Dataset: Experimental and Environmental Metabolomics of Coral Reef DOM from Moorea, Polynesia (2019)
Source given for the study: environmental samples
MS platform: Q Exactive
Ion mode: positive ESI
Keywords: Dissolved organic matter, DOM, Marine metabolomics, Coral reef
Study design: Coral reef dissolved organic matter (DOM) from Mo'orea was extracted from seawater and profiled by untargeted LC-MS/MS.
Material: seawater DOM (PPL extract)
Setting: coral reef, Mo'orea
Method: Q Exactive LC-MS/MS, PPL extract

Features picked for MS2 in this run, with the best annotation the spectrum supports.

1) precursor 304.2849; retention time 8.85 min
m_z 81.070; height 13
m_z 85.101; height 96; ann C6H13+
m_z 86.060; height 52; ann C4H8NO+
m_z 88.076; height 17
m_z 93.070; height 9
m_z 99.044; height 9
m_z 101.060; height 8
m_z 104.071; height 12
m_z 111.044; height 11
m_z 113.060; height 99; ann C6H9O2+
m_z 118.086; height 46; ann C5H12NO2+
m_z 122.081; height 703; ann C4H12NO3+
m_z 123.117; height 8
m_z 129.055; height 12
m_z 133.101; height 10
m_z 256.264; height 37; ann C16H34NO+
m_z 269.179; height 7
m_z 304.285; height 999; ann precursor
Call: The ion is C17H38NO3+. Likely class: Organonitrogen compounds. Estimated probability 0.99.

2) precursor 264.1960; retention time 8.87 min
m_z 81.070; height 47; ann C6H9+
m_z 91.054; height 37
m_z 93.070; height 543; ann C7H9+
m_z 95.049; height 30
m_z 96.081; height 140; ann C6H10N+
m_z 98.096; height 278; ann C6H12N+
m_z 105.070; height 47; ann C8H9+
m_z 107.086; height 108; ann C8H11+
m_z 109.101; height 50; ann C8H13+
m_z 114.091; height 999; ann C6H12NO+
m_z 125.096; height 29
m_z 126.091; height 807; ann C7H12NO+
m_z 133.101; height 392; ann C10H13+
m_z 140.107; height 34
m_z 151.112; height 221; ann C10H15O+
m_z 152.107; height 51; ann C9H14NO+
m_z 159.117; height 57; ann C12H15+
m_z 185.133; height 32
m_z 187.148; height 65; ann C14H19+
m_z 189.128; height 39
m_z 194.154; height 202; ann C12H20NO+
m_z 203.143; height 44; ann C14H19O+
m_z 219.138; height 90; ann C14H19O2+
m_z 228.232; height 29
m_z 237.148; height 28
m_z 246.186; height 48; ann C16H24NO+
m_z 247.169; height 250; ann C16H23O2+
m_z 264.197; height 642; ann precursor
Call: The ion is C16H26NO2+. Estimated probability 1.00.

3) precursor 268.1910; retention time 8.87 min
m_z 79.054; height 27
m_z 81.070; height 29
m_z 91.054; height 31
m_z 93.070; height 37
m_z 95.085; height 56; ann C7H11+
m_z 96.081; height 333; ann C6H10N+
m_z 98.096; height 86; ann C6H12N+
m_z 99.044; height 24
m_z 109.101; height 100; ann C8H13+
m_z 114.091; height 197; ann C6H12NO+
m_z 119.086; height 99; ann C9H11+
m_z 126.091; height 125; ann C7H12NO+
m_z 133.101; height 38
m_z 137.096; height 710; ann C9H13O+
m_z 147.117; height 21
m_z 152.107; height 25
m_z 173.132; height 35
m_z 175.112; height 35
m_z 187.148; height 27
m_z 191.107; height 28
m_z 193.122; height 24
m_z 215.143; height 36
m_z 222.185; height 28
m_z 232.170; height 29
m_z 233.154; height 96; ann C15H21O2+
m_z 250.180; height 999; ann C15H24NO2+
m_z 251.164; height 22
m_z 251.184; height 30
Call: The ion is C15H26NO3+. Estimated probability 1.00.
Structure candidates for C15H25NO3 [M+H]+, most likely first: 2-[1-[(2-oxoazepan-1-yl)methyl]cyclohexyl]acetic acid, O=C(O)CC1(CN2CCCCCC2=O)CCCCC1 (0.25); something else (0.75)

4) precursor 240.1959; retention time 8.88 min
m_z 96.081; height 43; ann C6H10N+
m_z 111.044; height 727; ann C6H7O2+
m_z 114.091; height 12
m_z 128.143; height 108; ann C8H18N+
m_z 130.159; height 999; ann C8H20N+
m_z 208.076; height 26
m_z 222.149; height 32
m_z 240.196; height 83; ann precursor
Call: Likely formula C14H25NO2 ([M+H]+, ion C14H26NO2+). Estimated probability 0.92.
Structure candidates for C14H25NO2 [M+H]+, most likely first: [5-[(octylamino)methyl]furan-2-yl]methanol, CCCCCCCCNCc1ccc(CO)o1 (0.45); [5-[(dibutylamino)methyl]furan-2-yl]methanol, CCCCN(CCCC)Cc1ccc(CO)o1 (0.24); [5-[[bis(2-methylpropyl)amino]methyl]furan-2-yl]methanol, CC(C)CN(Cc1ccc(CO)o1)CC(C)C (0.04); something else (0.27)

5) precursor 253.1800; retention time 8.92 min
m_z 81.070; height 436; ann C6H9+
m_z 83.049; height 291; ann C5H7O+
m_z 93.070; height 399; ann C7H9+
m_z 95.049; height 584; ann C6H7O+
m_z 95.086; height 446; ann C7H11+
m_z 105.070; height 287; ann C8H9+
m_z 107.086; height 608; ann C8H11+
m_z 109.065; height 380; ann C7H9O+
m_z 109.101; height 369; ann C8H13+
m_z 119.086; height 738; ann C9H11+
m_z 121.101; height 951; ann C9H13+
m_z 125.096; height 271; ann C8H13O+
m_z 127.075; height 588; ann C7H11O2+
m_z 133.101; height 574; ann C10H13+
m_z 135.117; height 360; ann C10H15+
m_z 145.101; height 573
m_z 147.117; height 351; ann C11H15+
m_z 149.096; height 799; ann C10H13O+
m_z 149.133; height 282; ann C11H17+
m_z 159.117; height 583; ann C12H15+
m_z 163.112; height 342; ann C11H15O+
m_z 175.148; height 497; ann C13H19+
m_z 177.128; height 366; ann C12H17O+
m_z 189.164; height 313; ann C14H21+
m_z 199.148; height 318; ann C15H19+
m_z 203.143; height 288; ann C14H19O+
m_z 217.159; height 855; ann C15H21O+
m_z 235.169; height 999; ann C15H23O2+
Call: Likely formula C15H24O3 ([M+H]+, ion C15H25O3+). Estimated probability 0.83.
Structure candidates for C15H24O3 [M+H]+, most likely first: 7-methylidene-10-oxo-4-propan-2-ylundec-5-enoic acid, C=C(C=CC(CCC(=O)O)C(C)C)CCC(C)=O (0.06); CC(=CCO)CCC=C(C)C1CC(=O)C(C)(C)O1 (0.04); C=CC(C)=CC=CC1(C)CCC(C(C)(C)O)OO1 (0.04); something else (0.86)

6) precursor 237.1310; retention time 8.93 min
m_z 81.070; height 26
m_z 99.080; height 43; ann C6H11O+
m_z 107.085; height 39; ann C8H11+
m_z 109.101; height 26
m_z 119.085; height 26
m_z 121.101; height 38; ann C9H13+
m_z 123.117; height 29
m_z 133.101; height 28
m_z 135.117; height 26
m_z 147.117; height 48; ann C11H15+
m_z 149.042; height 414; ann C9H9S+
m_z 150.050; height 86; ann C9H10S+•
m_z 151.112; height 31; ann C10H15O+
m_z 157.101; height 65; ann C12H13+
m_z 163.058; height 350; ann C10H11S+
m_z 163.112; height 33; ann C11H15O+
m_z 165.073; height 170; ann C10H13S+
m_z 165.127; height 56; ann C11H17O+
m_z 171.117; height 60; ann C13H15+
m_z 175.058; height 49; ann C11H11S+
m_z 177.073; height 762; ann C11H13S+
m_z 185.133; height 29
m_z 186.140; height 438; ann C14H18+•
m_z 190.081; height 138; ann C12H14S+•
m_z 191.089; height 532; ann C12H15S+
m_z 219.120; height 222; ann C14H19S+
m_z 219.174; height 76
m_z 237.131; height 999; ann precursor
Call: The ion is C14H21OS+. Estimated probability 0.99.

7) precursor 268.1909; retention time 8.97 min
m_z 79.054; height 65; ann C6H7+
m_z 81.070; height 357; ann C6H9+
m_z 83.086; height 25
m_z 84.081; height 62; ann C5H10N+
m_z 93.070; height 23
m_z 95.086; height 485; ann C7H11+
m_z 96.081; height 612; ann C6H10N+
m_z 98.096; height 638; ann C6H12N+
m_z 105.070; height 24
m_z 109.101; height 42; ann C8H13+
m_z 114.091; height 973; ann C6H12NO+
m_z 119.085; height 34
m_z 123.080; height 340; ann C8H11O+
m_z 126.091; height 999; ann C7H12NO+
m_z 137.096; height 202; ann C9H13O+
m_z 137.132; height 91; ann C10H17+
m_z 140.107; height 29
m_z 152.107; height 74; ann C9H14NO+
m_z 154.159; height 32
m_z 155.143; height 90; ann C10H19O+
m_z 173.133; height 27
m_z 215.143; height 27
m_z 218.154; height 22
m_z 233.154; height 38
m_z 236.165; height 608; ann C14H22NO2+
m_z 240.232; height 82
m_z 250.181; height 246; ann C15H24NO2+
m_z 250.217; height 296
Call: The ion is C15H26NO3+. Estimated probability 1.00.

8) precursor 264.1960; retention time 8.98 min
m_z 93.070; height 20
m_z 105.070; height 50; ann C8H9+
m_z 114.091; height 43; ann C6H12NO+
m_z 126.091; height 26
m_z 133.101; height 21
m_z 145.101; height 66; ann C11H13+
m_z 147.080; height 19
m_z 151.112; height 11
m_z 159.117; height 17
m_z 163.112; height 19
m_z 169.101; height 16
m_z 187.112; height 36
m_z 205.122; height 999; ann C13H17O2+
m_z 223.133; height 353
m_z 247.169; height 22
m_z 264.196; height 113; ann precursor
Call: The ion is C16H26NO2+. Estimated probability 0.96.
